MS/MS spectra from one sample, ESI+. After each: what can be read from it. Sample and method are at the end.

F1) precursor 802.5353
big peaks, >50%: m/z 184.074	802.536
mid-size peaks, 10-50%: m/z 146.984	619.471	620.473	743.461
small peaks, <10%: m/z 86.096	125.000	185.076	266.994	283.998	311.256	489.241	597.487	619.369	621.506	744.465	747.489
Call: Ion formula C44H78NNaO8P+; adduct and structure open. Class: Glycerophospholipids. tR 10.6 min.
Annotated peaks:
- 86.096: C5H12N+
- 489.241: C25H39NaO6P+
- 743.461: C41H69NaO8P+ loss of C3H9N
- 802.536: precursor

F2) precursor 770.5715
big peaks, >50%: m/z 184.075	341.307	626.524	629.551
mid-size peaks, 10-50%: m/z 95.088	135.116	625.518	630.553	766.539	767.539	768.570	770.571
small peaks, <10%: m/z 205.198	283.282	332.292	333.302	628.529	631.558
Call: Ion formula C43H81NO8P+; adduct and structure open. Class: Glycerophospholipids. tR 10.9 min.
Annotated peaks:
- 95.088: C7H11+
- 135.116: C10H15+
- 205.198: C15H25+
- 333.302: C19H41O4+
- 341.307: C21H41O3+
- 629.551: C41H73O4+
- 770.571: precursor

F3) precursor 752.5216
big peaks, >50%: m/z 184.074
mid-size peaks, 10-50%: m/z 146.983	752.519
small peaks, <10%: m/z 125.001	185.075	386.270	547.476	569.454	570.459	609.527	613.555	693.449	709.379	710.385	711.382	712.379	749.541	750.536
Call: Ion formula C40H76NNaO8P+; adduct and structure open. Class: Glycerophospholipids. tR 11.1 min.
Annotated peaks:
- 146.983: C2H5NaO4P+
- 693.449: C37H67NaO8P+ loss of C3H9N
- 752.519: precursor

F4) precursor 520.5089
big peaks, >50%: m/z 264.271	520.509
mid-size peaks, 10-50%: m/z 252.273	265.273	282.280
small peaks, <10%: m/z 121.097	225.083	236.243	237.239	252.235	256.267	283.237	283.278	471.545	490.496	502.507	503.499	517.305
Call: Ion formula C34H66NO2+; adduct and structure open. Class: Sphingolipids. tR 12.1 min.
Annotated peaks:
- 252.273: C17H34N+
- 264.271: C18H34N+
- 282.280: C18H36NO+
- 520.509: precursor

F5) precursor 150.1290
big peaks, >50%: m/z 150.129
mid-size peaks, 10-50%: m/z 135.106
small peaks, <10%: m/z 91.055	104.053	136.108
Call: Ion formula C10H16N+; adduct and structure open. tR 13.1 min.
Annotated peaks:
- 91.055: C7H7+ loss of C3H9N
- 150.129: precursor

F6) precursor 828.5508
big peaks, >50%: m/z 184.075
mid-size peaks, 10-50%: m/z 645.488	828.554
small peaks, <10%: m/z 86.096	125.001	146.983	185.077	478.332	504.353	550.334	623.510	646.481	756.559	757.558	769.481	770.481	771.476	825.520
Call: Ion formula C46H80NNaO8P+; adduct and structure open. Class: Glycerophospholipids. Another ion of the same compound would help confirm this. tR 14.7 min.
Annotated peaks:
- 86.096: C5H12N+
- 146.983: C2H5NaO4P+
- 769.481: C43H71NaO8P+ loss of C3H9N
- 828.554: precursor

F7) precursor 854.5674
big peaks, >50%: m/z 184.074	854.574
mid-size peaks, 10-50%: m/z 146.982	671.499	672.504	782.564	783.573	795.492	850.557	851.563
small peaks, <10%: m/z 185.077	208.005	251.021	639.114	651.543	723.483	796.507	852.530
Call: Ion formula C48H82NNaO8P+; adduct and structure open. Another ion of the same compound would help confirm this. tR 14.7 min.
Annotated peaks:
- 146.982: C2H5NaO4P+
- 795.492: C45H73NaO8P+ loss of C3H9N
- 854.574: precursor

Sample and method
Instrument: maXis
Preparation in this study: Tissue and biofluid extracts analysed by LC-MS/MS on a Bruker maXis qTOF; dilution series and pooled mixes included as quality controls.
Run type: pooled QC
Study: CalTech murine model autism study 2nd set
